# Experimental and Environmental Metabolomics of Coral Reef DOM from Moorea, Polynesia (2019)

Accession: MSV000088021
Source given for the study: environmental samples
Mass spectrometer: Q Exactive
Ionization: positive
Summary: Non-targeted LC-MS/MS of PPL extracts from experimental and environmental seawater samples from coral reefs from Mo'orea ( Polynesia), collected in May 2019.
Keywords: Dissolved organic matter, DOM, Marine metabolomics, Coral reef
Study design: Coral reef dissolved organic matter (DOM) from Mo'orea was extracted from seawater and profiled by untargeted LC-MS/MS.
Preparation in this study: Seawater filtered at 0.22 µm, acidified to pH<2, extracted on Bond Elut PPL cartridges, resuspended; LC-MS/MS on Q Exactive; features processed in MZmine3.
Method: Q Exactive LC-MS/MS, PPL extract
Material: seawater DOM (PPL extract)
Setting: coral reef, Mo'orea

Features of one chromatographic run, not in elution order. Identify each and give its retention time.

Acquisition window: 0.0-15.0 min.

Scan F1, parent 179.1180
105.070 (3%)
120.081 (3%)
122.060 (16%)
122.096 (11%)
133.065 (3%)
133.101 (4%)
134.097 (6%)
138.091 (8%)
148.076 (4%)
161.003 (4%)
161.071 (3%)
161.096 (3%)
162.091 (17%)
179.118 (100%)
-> The ion is C10H15N2O+. Retention 0.9 min.
Peak assignments: m/z 179.118 C10H15N2O+ precursor; m/z 162.091 C10H12NO+ (loss of NH3); m/z 148.076 C9H10NO+ (loss of CH5N); m/z 138.091 C8H12NO+ (loss of C2H3N); m/z 134.097 C9H12N+ (loss of CH3NO); m/z 133.065 C9H9O+ (loss of CH6N2); m/z 122.096 C8H12N+ (loss of C2H3NO); m/z 122.060 C7H8NO+ (loss of C3H7N); m/z 120.081 C8H10N+ (loss of C2H5NO); m/z 105.070 C8H9+ (loss of C2H6N2O)

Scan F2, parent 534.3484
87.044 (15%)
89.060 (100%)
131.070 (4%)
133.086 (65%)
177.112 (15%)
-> Likely formula C23H48O12 ([M+NH4]+, ion C23H52NO12+). Likely class: Organooxygen compounds. Retention 4.7 min.
Structure candidates for C23H48O12 [M+NH4]+, most likely first: CC(O)COCCOCCOCCOCCOCCOCCOCCOCCOCCOCCO (30%); COCCOCCOCCOCCOCCOCCOCCOCCOCCOCCOCCO (28%); OCCCOCCOCCOCCOCCOCCOCCOCCOCCOCCOCCO (12%); CC(CO)OCCOCCOCCOCCOCCOCCOCCOCCOCCOCCO (in silico) (3%); none of these (27%)
Peak assignments: m/z 177.112 C8H17O4+; m/z 133.086 C6H13O3+; m/z 131.070 C6H11O3+; m/z 89.060 C4H9O2+; m/z 87.044 C4H7O2+

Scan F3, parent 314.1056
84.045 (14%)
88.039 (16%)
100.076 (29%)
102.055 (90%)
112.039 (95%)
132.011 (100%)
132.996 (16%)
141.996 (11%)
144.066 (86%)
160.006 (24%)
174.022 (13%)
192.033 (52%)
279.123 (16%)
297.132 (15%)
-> Likely formula C14H19NO5S ([M+H]+, ion C14H20NO5S+). Likely class: Carboxylic acids and derivatives. Retention 3.9 min.
Peak assignments: m/z 192.033 C6H10NO4S+; m/z 174.022 C6H8NO3S+; m/z 160.006 C5H6NO3S+; m/z 144.066 C6H10NO3+; m/z 141.996 C5H4NO2S+; m/z 132.996 C4H5O3S+; m/z 132.011 C4H6NO2S+; m/z 112.039 C5H6NO2+; m/z 102.055 C4H8NO2+; m/z 100.076 C5H10NO+; m/z 88.039 C3H6NO2+; m/z 84.045 C4H6NO+

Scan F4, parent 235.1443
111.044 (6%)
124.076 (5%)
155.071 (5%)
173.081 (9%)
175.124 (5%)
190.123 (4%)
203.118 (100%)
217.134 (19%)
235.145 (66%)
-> The ion is C13H19N2O2+. Retention 3.6 min.
Peak assignments: m/z 235.145 C13H19N2O2+ precursor; m/z 217.134 C13H17N2O+ (loss of H2O); m/z 203.118 C12H15N2O+ (loss of CH4O); m/z 190.123 C12H16NO+ (loss of CH3NO); m/z 124.076 C7H10NO+; m/z 111.044 C6H7O2+

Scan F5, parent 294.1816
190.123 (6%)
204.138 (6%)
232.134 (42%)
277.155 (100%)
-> The ion is C15H24N3O3+. Retention 4.5 min.
Peak assignments: m/z 277.155 C15H21N2O3+ (loss of NH3); m/z 232.134 C14H18NO2+ (loss of CH6N2O); m/z 204.138 C13H18NO+ (loss of C2H6N2O2); m/z 190.123 C12H16NO+

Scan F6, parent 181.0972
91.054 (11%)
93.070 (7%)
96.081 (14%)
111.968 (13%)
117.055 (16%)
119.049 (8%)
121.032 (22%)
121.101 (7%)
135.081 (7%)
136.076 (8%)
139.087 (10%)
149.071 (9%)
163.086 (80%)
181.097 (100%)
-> The ion is C9H13N2O2+. Retention 1.1 min.
Peak assignments: m/z 181.097 C9H13N2O2+ precursor; m/z 163.086 C9H11N2O+ (loss of H2O); m/z 149.071 C8H9N2O+ (loss of CH4O); m/z 139.087 C7H11N2O+ (loss of C2H2O); m/z 136.076 C8H10NO+ (loss of CH3NO); m/z 119.049 C8H7O+ (loss of CH6N2O); m/z 96.081 C6H10N+ (loss of C3H3NO2); m/z 93.070 C7H9+ (loss of C2H4N2O2); m/z 91.054 C7H7+ (loss of C2H6N2O2)

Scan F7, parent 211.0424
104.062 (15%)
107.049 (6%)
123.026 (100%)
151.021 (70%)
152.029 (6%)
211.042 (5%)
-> The ion is C10H11O3S+. Retention 3.1 min.
Peak assignments: m/z 211.042 C10H11O3S+ precursor; m/z 151.021 C8H7OS+ (loss of C2H4O2); m/z 123.026 C7H7S+ (loss of C3H4O3); m/z 107.049 C7H7O+; m/z 104.062 C8H8+•

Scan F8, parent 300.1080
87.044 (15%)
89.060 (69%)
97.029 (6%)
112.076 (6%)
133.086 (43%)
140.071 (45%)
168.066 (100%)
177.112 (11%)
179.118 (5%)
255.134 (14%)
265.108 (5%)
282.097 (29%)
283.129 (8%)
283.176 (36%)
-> The ion is C13H18NO7+. Retention 1.8 min.
Peak assignments: m/z 282.097 C13H16NO6+ (loss of H2O); m/z 168.066 C8H10NO3+; m/z 140.071 C7H10NO2+; m/z 133.086 C6H13O3+; m/z 112.076 C6H10NO+; m/z 97.029 C5H5O2+; m/z 89.060 C4H9O2+; m/z 87.044 C4H7O2+

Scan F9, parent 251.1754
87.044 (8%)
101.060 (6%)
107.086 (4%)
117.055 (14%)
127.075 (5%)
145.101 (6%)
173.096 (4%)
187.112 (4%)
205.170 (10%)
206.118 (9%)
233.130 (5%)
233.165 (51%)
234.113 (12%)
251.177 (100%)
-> The ion is C14H23N2O2+. Retention 4.0 min.
Peak assignments: m/z 251.177 C14H23N2O2+ precursor; m/z 233.165 C14H21N2O+ (loss of H2O); m/z 206.118 C12H16NO2+ (loss of C2H7N); m/z 205.170 C13H21N2+ (loss of CH2O2); m/z 187.112 C13H15O+ (loss of CH8N2O); m/z 173.096 C12H13O+ (loss of C2H10N2O); m/z 145.101 C11H13+; m/z 127.075 C7H11O2+; m/z 107.086 C8H11+; m/z 101.060 C5H9O2+; m/z 87.044 C4H7O2+

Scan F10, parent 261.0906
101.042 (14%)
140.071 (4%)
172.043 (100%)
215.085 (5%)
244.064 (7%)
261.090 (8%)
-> Likely formula C10H16N2O4S ([M+H]+, ion C10H17N2O4S+). Likely class: Carboxylic acids and derivatives. Retention 1.5 min.
Peak assignments: m/z 261.090 C10H17N2O4S+ precursor; m/z 244.064 C10H14NO4S+ (loss of NH3); m/z 215.085 C9H15N2O2S+ (loss of CH2O2); m/z 172.043 C7H10NO2S+ (loss of C3H7NO2); m/z 140.071 C7H10NO2+; m/z 101.042 C5H9S+

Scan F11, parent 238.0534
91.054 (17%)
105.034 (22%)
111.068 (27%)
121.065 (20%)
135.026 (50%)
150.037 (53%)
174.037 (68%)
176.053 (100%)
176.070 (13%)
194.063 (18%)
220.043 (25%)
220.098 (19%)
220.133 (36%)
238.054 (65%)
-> Likely formula C11H11NO3S ([M+H]+, ion C11H12NO3S+). Retention 4.5 min.
Peak assignments: m/z 238.054 C11H12NO3S+ precursor; m/z 220.043 C11H10NO2S+ (loss of H2O); m/z 194.063 C10H12NOS+ (loss of CO2); m/z 176.070 C10H10NO2+ (loss of CH2OS); m/z 176.053 C10H10NS+ (loss of CH2O3); m/z 174.037 C10H8NS+ (loss of CH2O2 + H2O); m/z 150.037 C8H8NS+ (loss of C3H4O3); m/z 135.026 C8H7S+; m/z 121.065 C8H9O+; m/z 105.034 C7H5O+; m/z 91.054 C7H7+

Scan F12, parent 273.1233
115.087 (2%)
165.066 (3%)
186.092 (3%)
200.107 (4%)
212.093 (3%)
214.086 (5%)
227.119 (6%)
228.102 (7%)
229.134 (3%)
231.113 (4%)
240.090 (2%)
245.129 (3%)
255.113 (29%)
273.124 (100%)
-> The ion is C15H17N2O3+. Retention 3.3 min.
Peak assignments: m/z 273.124 C15H17N2O3+ precursor; m/z 255.113 C15H15N2O2+ (loss of H2O); m/z 245.129 C14H17N2O2+ (loss of CO); m/z 231.113 C13H15N2O2+ (loss of C2H2O); m/z 229.134 C14H17N2O+ (loss of CO2); m/z 228.102 C14H14NO2+ (loss of CH3NO); m/z 227.119 C14H15N2O+ (loss of CH2O2); m/z 214.086 C13H12NO2+ (loss of C2H5NO); m/z 200.107 C13H14NO+ (loss of C2H3NO2); m/z 186.092 C12H12NO+ (loss of C3H5NO2); m/z 165.066 C8H9N2O2+; m/z 115.087 C5H11N2O+

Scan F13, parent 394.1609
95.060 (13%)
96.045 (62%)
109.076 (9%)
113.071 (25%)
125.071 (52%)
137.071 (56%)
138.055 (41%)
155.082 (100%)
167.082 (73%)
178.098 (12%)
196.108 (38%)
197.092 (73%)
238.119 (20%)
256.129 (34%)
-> Tentative composition C18H24N3O7+. Retention 3.3 min.
Peak assignments: m/z 256.129 C11H18N3O4+; m/z 238.119 C11H16N3O3+; m/z 197.092 C9H13N2O3+; m/z 196.108 C9H14N3O2+; m/z 178.098 C9H12N3O+; m/z 167.082 C8H11N2O2+; m/z 155.082 C7H11N2O2+; m/z 138.055 C7H8NO2+; m/z 137.071 C7H9N2O+; m/z 125.071 C6H9N2O+; m/z 113.071 C5H9N2O+; m/z 109.076 C6H9N2+; m/z 96.045 C5H6NO+; m/z 95.060 C5H7N2+

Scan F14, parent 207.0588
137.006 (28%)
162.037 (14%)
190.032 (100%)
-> The ion is C10H11N2OS+. Retention 3.6 min.
Peak assignments: m/z 190.032 C10H8NOS+ (loss of NH3); m/z 162.037 C9H8NS+ (loss of CH3NO); m/z 137.006 C7H5OS+ (loss of C3H6N2)

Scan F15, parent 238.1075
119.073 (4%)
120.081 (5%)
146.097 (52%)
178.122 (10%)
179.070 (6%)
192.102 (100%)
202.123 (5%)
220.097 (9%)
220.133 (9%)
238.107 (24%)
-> Likely formula C12H15NO4 ([M+H]+, ion C12H16NO4+). Likely class: Carboxylic acids and derivatives. Retention 2.3 min.
Structure candidates for C12H15NO4 [M+H]+, most likely first: 1-carboxyethylphenylalanine, CC(NC(Cc1ccccc1)C(=O)O)C(=O)O (30%); none of these (70%)
Peak assignments: m/z 238.107 C12H16NO4+ precursor; m/z 220.097 C12H14NO3+ (loss of H2O); m/z 192.102 C11H14NO2+ (loss of CH2O2); m/z 179.070 C10H11O3+ (loss of C2H5NO); m/z 146.097 C10H12N+ (loss of C2H4O4); m/z 120.081 C8H10N+

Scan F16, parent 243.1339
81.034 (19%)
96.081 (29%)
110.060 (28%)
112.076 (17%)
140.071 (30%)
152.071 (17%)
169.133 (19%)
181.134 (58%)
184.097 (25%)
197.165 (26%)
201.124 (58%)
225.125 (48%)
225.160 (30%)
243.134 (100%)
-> The ion is C11H19N2O4+. Retention 1.3 min.
Peak assignments: m/z 243.134 C11H19N2O4+ precursor; m/z 201.124 C9H17N2O3+ (loss of C2H2O); m/z 184.097 C9H14NO3+ (loss of C2H5NO); m/z 181.134 C10H17N2O+ (loss of CH2O3); m/z 169.133 C9H17N2O+ (loss of C2H2O3); m/z 152.071 C8H10NO2+ (loss of C3H9NO2); m/z 140.071 C7H10NO2+; m/z 112.076 C6H10NO+; m/z 110.060 C6H8NO+; m/z 96.081 C6H10N+; m/z 81.034 C5H5O+

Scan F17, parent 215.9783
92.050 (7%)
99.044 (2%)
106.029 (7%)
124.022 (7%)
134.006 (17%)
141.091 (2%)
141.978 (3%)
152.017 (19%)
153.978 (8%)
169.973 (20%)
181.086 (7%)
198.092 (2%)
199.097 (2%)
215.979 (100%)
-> Formula C7H5NO3S2, ion [M+H]+. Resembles 2-Benzothiazolesulfonic acid (O=S(=O)(O)c1nc2ccccc2s1) but not peak for peak; possibly an isomer. Retention 3.9 min.
Peak assignments: m/z 215.979 C7H6NO3S2+ precursor; m/z 169.973 C6H4NOS2+ (loss of CH2O2); m/z 153.978 C6H4NS2+ (loss of CH2O3); m/z 152.017 C7H6NOS+ (loss of O2S); m/z 141.978 C5H4NS2+ (loss of C2H2O3); m/z 134.006 C7H4NS+ (loss of H2O3S); m/z 124.022 C6H6NS+ (loss of CO3S); m/z 106.029 C6H4NO+; m/z 92.050 C6H6N+

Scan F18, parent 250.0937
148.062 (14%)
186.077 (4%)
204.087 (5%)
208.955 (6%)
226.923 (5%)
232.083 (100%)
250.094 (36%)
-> Likely formula C10H11N5O3 ([M+H]+, ion C10H12N5O3+). Retention 1.0 min.
Structure candidates for C10H11N5O3 [M+H]+, most likely first: O=C(O)C(=CCNc1ncnc2nc[nH]c12)CO (in silico) (8%); 8,5'-Cyclo-2'-deoxyadenosine, Nc1ncnc2c1nc1n2C2CC(O)C(O2)C1O (6%); none of these (86%)
Peak assignments: m/z 250.094 C10H12N5O3+ precursor; m/z 232.083 C10H10N5O2+ (loss of H2O); m/z 204.087 C9H10N5O+ (loss of CH2O2); m/z 186.077 C9H8N5+ (loss of CH2O2 + H2O); m/z 148.062 C6H6N5+

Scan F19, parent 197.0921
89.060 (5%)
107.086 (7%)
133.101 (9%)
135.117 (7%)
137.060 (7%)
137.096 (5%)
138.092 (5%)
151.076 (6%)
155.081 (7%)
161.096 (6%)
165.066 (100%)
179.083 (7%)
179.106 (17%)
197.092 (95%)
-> The ion is C9H13N2O3+. Possibly formed in the source. Retention 1.4 min.
Peak assignments: m/z 197.092 C9H13N2O3+ precursor; m/z 165.066 C8H9N2O2+ (loss of CH4O); m/z 155.081 C7H11N2O2+ (loss of C2H2O); m/z 138.092 C8H12NO+ (loss of CHNO2); m/z 137.060 C8H9O2+ (loss of CH4N2O); m/z 107.086 C8H11+ (loss of CH2N2O3); m/z 89.060 C4H9O2+

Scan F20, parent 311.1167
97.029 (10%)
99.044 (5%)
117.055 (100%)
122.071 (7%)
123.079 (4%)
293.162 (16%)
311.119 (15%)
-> The ion is C12H23O7S+. Retention 0.6 min.
Peak assignments: m/z 311.119 C12H23O7S+ precursor; m/z 117.055 C5H9O3+; m/z 99.044 C5H7O2+; m/z 97.029 C5H5O2+

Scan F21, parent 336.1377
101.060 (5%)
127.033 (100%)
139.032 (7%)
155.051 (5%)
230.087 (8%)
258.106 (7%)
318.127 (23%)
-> Best formula C16H21N3O3S as [M+H]+; not identified further. Retention 1.2 min.
Peak assignments: m/z 318.127 C16H20N3O2S+ (loss of H2O); m/z 258.106 C14H16N3S+ (loss of C2H6O3); m/z 139.032 C6H7N2S+; m/z 127.033 C5H7N2S+; m/z 101.060 C5H9O2+

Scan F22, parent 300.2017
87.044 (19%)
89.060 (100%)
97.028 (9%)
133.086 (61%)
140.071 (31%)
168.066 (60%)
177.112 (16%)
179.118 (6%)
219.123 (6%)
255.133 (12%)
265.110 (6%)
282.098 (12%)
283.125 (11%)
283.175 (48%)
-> The ion is C12H30NO7+. Retention 1.8 min.
Peak assignments: m/z 283.175 C12H27O7+ (loss of NH3); m/z 219.123 C10H19O5+ (loss of C2H11NO2); m/z 133.086 C6H13O3+; m/z 97.028 C5H5O2+; m/z 89.060 C4H9O2+; m/z 87.044 C4H7O2+

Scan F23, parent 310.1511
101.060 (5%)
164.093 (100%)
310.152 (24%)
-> The ion is C13H20N5O4+. Retention 3.2 min.
Peak assignments: m/z 310.152 C13H20N5O4+ precursor; m/z 164.093 C7H10N5+; m/z 101.060 C5H9O2+

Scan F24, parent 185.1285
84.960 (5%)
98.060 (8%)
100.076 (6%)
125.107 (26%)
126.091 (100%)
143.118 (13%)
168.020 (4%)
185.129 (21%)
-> The ion is C9H17N2O2+. Retention 2.3 min.
Peak assignments: m/z 185.129 C9H17N2O2+ precursor; m/z 143.118 C7H15N2O+ (loss of C2H2O); m/z 126.091 C7H12NO+ (loss of C2H5NO); m/z 125.107 C7H13N2+ (loss of C2H4O2); m/z 100.076 C5H10NO+ (loss of C4H7NO); m/z 98.060 C5H8NO+ (loss of C4H9NO)

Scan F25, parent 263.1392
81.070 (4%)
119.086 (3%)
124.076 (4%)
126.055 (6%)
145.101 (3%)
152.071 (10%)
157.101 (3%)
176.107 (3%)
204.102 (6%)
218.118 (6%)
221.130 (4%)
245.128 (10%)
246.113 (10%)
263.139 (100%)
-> The ion is C14H19N2O3+. Retention 4.2 min.
Peak assignments: m/z 263.139 C14H19N2O3+ precursor; m/z 246.113 C14H16NO3+ (loss of NH3); m/z 245.128 C14H17N2O2+ (loss of H2O); m/z 218.118 C13H16NO2+ (loss of CH3NO); m/z 204.102 C12H14NO2+ (loss of C2H5NO); m/z 176.107 C11H14NO+ (loss of C3H5NO2); m/z 157.101 C12H13+; m/z 152.071 C8H10NO2+; m/z 145.101 C11H13+; m/z 126.055 C6H8NO2+; m/z 124.076 C7H10NO+; m/z 119.086 C9H11+; m/z 81.070 C6H9+

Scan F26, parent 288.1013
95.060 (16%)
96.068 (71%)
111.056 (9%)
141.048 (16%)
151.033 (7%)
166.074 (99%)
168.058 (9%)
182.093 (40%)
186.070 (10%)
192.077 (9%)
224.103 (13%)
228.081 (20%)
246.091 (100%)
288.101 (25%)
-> Likely formula C11H17N3O4S ([M+H]+, ion C11H18N3O4S+). Likely class: Carboxylic acids and derivatives. Retention 1.9 min.
Peak assignments: m/z 288.101 C11H18N3O4S+ precursor; m/z 246.091 C9H16N3O3S+ (loss of C2H2O); m/z 228.081 C9H14N3O2S+ (loss of C2H4O2); m/z 224.103 C10H14N3O3+ (loss of CH4OS); m/z 192.077 C9H10N3O2+ (loss of C2H8O2S); m/z 186.070 C7H12N3OS+; m/z 182.093 C8H12N3O2+; m/z 168.058 C7H10N3S+; m/z 166.074 C8H10N2O2+•; m/z 151.033 C7H7N2S+; m/z 141.048 C6H9N2S+; m/z 111.056 C5H7N2O+; m/z 95.060 C5H7N2+

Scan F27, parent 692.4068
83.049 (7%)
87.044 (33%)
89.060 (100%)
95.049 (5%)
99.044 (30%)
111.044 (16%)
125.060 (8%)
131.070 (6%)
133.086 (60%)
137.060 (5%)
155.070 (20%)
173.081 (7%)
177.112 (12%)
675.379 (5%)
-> Likely formula C30H58O16 ([M+NH4]+, ion C30H62NO16+). Retention 4.8 min.
Peak assignments: m/z 675.379 C30H59O16+ (loss of NH3); m/z 177.112 C8H17O4+; m/z 173.081 C8H13O4+; m/z 155.070 C8H11O3+; m/z 137.060 C8H9O2+; m/z 133.086 C6H13O3+; m/z 131.070 C6H11O3+; m/z 125.060 C7H9O2+; m/z 111.044 C6H7O2+; m/z 99.044 C5H7O2+; m/z 95.049 C6H7O+; m/z 89.060 C4H9O2+; m/z 87.044 C4H7O2+; m/z 83.049 C5H7O+

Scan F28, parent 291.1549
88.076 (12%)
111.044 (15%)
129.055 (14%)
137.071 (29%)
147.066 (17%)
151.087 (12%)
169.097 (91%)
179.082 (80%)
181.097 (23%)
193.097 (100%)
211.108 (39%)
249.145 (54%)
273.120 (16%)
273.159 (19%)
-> Likely formula C12H22N2O6 ([M+H]+, ion C12H23N2O6+). Retention 1.2 min.
Peak assignments: m/z 273.120 C12H19NO6+•; m/z 249.145 C10H21N2O5+ (loss of C2H2O); m/z 211.108 C10H15N2O3+ (loss of C2H8O3); m/z 193.097 C10H13N2O2+ (loss of C2H10O4); m/z 181.097 C9H13N2O2+; m/z 179.082 C9H11N2O2+; m/z 169.097 C8H13N2O2+; m/z 151.087 C8H11N2O+; m/z 147.066 C6H11O4+; m/z 137.071 C7H9N2O+; m/z 129.055 C6H9O3+; m/z 111.044 C6H7O2+; m/z 88.076 C4H10NO+

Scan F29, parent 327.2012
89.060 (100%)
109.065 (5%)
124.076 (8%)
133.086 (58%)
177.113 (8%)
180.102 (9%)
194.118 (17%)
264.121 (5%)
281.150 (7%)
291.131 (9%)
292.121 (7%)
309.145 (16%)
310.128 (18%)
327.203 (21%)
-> heptaethylene glycol, OCCOCCOCCOCCOCCOCCOCCO; C14H30O8, [M+H]+. No standard was run. Likely class: Organooxygen compounds. Retention 3.0 min.
Structure candidates for C14H30O8 [M+H]+, most likely first: heptaethylene glycol, OCCOCCOCCOCCOCCOCCOCCO (100%); none of these (0%)
Peak assignments: m/z 327.203 C14H31O8+ precursor; m/z 177.113 C8H17O4+; m/z 133.086 C6H13O3+; m/z 109.065 C7H9O+; m/z 89.060 C4H9O2+
